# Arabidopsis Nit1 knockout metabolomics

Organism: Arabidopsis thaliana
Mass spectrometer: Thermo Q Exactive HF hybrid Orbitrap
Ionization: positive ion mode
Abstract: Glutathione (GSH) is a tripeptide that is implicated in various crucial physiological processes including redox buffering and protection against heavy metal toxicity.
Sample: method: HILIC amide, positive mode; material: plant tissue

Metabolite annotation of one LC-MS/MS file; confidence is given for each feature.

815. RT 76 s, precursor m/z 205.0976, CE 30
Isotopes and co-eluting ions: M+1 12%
160.076 100 C10H10NO+ (loss of CH3NO)
Annotation?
Ion C11H13N2O2+, likely [M+H]+ of C11H12N2O2; structure open.

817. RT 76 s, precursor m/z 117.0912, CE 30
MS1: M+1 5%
59.049 100 C3H7O+ (loss of C3H6O)
Identity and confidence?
Composition C6H13O2+; not identified further.

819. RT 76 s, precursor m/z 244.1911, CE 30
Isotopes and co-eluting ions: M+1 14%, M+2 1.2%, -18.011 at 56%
226.180 100 C13H24NO2+ (loss of H2O)
198.186 6 C12H24NO+ (loss of CH2O2)
181.159 5 C12H21O+ (loss of CH5NO2)
180.175 18 C12H22N+ (loss of CH2O2 + H2O)
163.148 12 C12H19+ (loss of CH7NO3)
95.086 4 C7H11+
83.086 6 C6H11+
81.070 5 C6H9+
What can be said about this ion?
Ion C13H26NO3+, likely [M+H]+ of C13H25NO3; structure open. Class: Fatty Acyls.
Chance of each structure for C13H25NO3 [M+H]+: 13-amino-13-oxotridecanoic acid, NC(=O)CCCCCCCCCCCC(=O)O (in silico), p=21%; none of these, p=79%

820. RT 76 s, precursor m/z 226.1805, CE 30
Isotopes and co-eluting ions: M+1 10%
226.180 100 C13H24NO2+ precursor
198.185 12
181.159 11 C12H21O+ (loss of CH3NO)
180.175 51 C12H22N+ (loss of CH2O2)
173.133 9
163.148 28 C12H19+ (loss of CH5NO2)
121.101 11 C9H13+
107.086 13 C8H11+
97.101 13 C7H13+
95.086 18 C7H11+
93.070 7 C7H9+
83.086 21 C6H11+
81.070 20 C6H9+
69.070 8 C5H9+
What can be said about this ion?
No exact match. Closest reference: FA 13:1;O2 ([M+H-H2O]+ 227.1642), shifted by -0.9840 (+HN -O). That gives C13H24NO2+. Probably O replaced by NH (such as acid to amide); the site is not known. The link is tentative. May be an in-source fragment of 819.

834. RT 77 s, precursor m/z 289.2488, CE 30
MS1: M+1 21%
245.139 16
244.192 13 C13H26NO3+ (loss of C2H7N)
226.181 100 C13H24NO2+ (loss of C2H9NO)
201.113 55
183.102 23
99.044 13 C5H7O2+
93.070 4 C7H9+
83.086 11 C6H11+
Best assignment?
Composition C15H33N2O3+; not identified further. This ion alone may not settle the call.

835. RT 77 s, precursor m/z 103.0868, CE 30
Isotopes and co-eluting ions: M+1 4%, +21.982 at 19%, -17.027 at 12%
103.087 12 C4H11N2O+ precursor
75.100 5
72.045 100 C3H6NO+ (loss of CH5N)
58.029 10 C2H4NO+ (loss of C2H7N)
Identity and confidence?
Ion C4H11N2O+, likely [M+H]+ of C4H10N2O; structure open. Class: Organic carbonic acids and derivatives.
Chance of each structure for C4H10N2O [M+H]+: Trimethylurea, CNC(=O)N(C)C, p=22%; none of these, p=78%

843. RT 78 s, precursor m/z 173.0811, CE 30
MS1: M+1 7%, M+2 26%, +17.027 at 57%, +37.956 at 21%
173.081 21 C8H13O4+ precursor
155.070 9 C8H11O3+ (loss of H2O)
138.063 5
137.060 48 C8H9O2+ (loss of 2 H2O)
127.076 14 C7H11O2+ (loss of CH2O2)
111.044 13 C6H7O2+ (loss of C2H6O2)
109.065 25 C7H9O+ (loss of CH2O2 + H2O)
99.044 100 C5H7O2+ (loss of C3H6O2)
81.070 16 C6H9+ (loss of C2H4O4)
71.049 14 C4H7O+
57.034 8 C3H5O+
What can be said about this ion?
Composition C8H13O4+; not identified further.

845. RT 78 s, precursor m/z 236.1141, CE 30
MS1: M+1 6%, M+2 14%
236.114 54 C10H22NOS2+ precursor
219.048 5
202.126 30 C10H20NOS+ (loss of H2S)
191.092 5 C9H19S2+ (loss of CH3NO)
172.116 14 C9H18NS+ (loss of CH4OS)
143.089 100 C8H15S+ (loss of C2H7NOS)
138.128 9 C9H16N+ (loss of CH6OS2)
109.101 4 C8H13+
101.042 5 C5H9S+
93.070 4 C7H9+
87.026 14 C4H7S+
67.055 4 C5H7+
Which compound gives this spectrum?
Ion C10H22NOS2+, likely [M+H]+ of C10H21NOS2; structure open.
Chance of each structure for C10H21NOS2 [M+H]+: 9-[(methylthio)nonyl]thiohydroximic acid, CSCCCCCCCCC(S)=NO, p=7%; C[S+]([O-])CCCCCCCCNC=S (in silico), p=4%; none of these, p=89%

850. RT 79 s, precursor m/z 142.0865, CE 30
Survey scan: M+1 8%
142.087 100 C7H12NO2+ precursor
124.076 31 C7H10NO+ (loss of H2O)
114.092 4 C6H12NO+ (loss of CO)
96.081 7 C6H10N+ (loss of CH2O2)
94.065 8 C6H8N+ (loss of CH4O2)
86.060 1 C4H8NO+ (loss of C3H4O)
82.065 4 C5H8N+ (loss of C2H4O2)
70.065 4 C4H8N+ (loss of C3H4O2)
68.050 1 C4H6N+ (loss of C3H6O2)
Which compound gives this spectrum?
Composition C7H12NO2+; not identified further.
Chance of each structure for C7H11NO2 [M+H]+: O=C1CCN2CCC(O)C12 (in silico), p=7%; 2-oxa-6-azatricyclo[4.2.1.03,7]nonan-8-ol, OC1C2CN3CCC(O2)C13, p=7%; 6-hydroxy-2,3,5,6,7,8-hexahydropyrrolizin-1-one, O=C1CCN2CC(O)CC12, p=4%; none of these, p=82%

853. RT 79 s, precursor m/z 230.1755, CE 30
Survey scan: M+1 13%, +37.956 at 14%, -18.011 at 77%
212.165 100 C12H22NO2+ (loss of H2O)
184.170 7 C11H22NO+ (loss of CH2O2)
167.143 7 C11H19O+ (loss of CH5NO2)
166.159 17 C11H20N+ (loss of CH2O2 + H2O)
149.133 16 C11H17+ (loss of CH7NO3)
83.086 6 C6H11+
What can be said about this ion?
Ion C12H24NO3+, likely [M+H]+ of C12H23NO3; structure open. Class: Fatty Acyls.
Chance of each structure for C12H23NO3 [M+H]+: 12-amino-12-oxododecanoic acid, NC(=O)CCCCCCCCCCC(=O)O (in silico), p=21%; none of these, p=79%

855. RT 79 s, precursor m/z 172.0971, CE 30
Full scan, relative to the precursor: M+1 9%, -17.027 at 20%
172.097 100 C8H14NO3+ precursor
155.107 1
155.070 1 C8H11O3+ (loss of NH3)
154.086 2 C8H12NO2+ (loss of H2O)
137.060 9 C8H9O2+ (loss of H2O + NH3)
126.091 1 C7H12NO+ (loss of CH2O2)
109.101 6
109.065 2 C7H9O+ (loss of CH5NO2)
86.060 1 C4H8NO+ (loss of C4H6O2)
68.050 3 C4H6N+
67.055 2 C5H7+
Best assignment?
Composition C8H14NO3+; not identified further.
Chance of each structure for C8H13NO3 [M+H]+: 3-hydroxy-8-azabicyclo[3.2.1]octane-3-carboxylic acid, O=C(O)C1(O)CC2CCC(C1)N2, p=10%; none of these, p=90%

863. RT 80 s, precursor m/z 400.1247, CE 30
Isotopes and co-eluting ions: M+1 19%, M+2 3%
383.098 51 C17H19O10+ (loss of NH3)
365.087 10 C17H17O9+ (loss of H2O + NH3)
347.077 5 C17H15O8+ (loss of 2 H2O + NH3)
335.076 5 C16H15O8+ (loss of CH7NO2)
323.077 21 C15H15O8+ (loss of C2H7NO2)
305.066 16 C15H13O7+ (loss of C2H9NO3)
275.056 10 C14H11O6+
247.060 100 C13H11O5+
232.037 4
207.066 53 C11H11O4+
175.039 7 C10H7O3+
What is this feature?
Ion C17H22NO10+, likely [M+NH4]+ of C17H18O10; structure open.
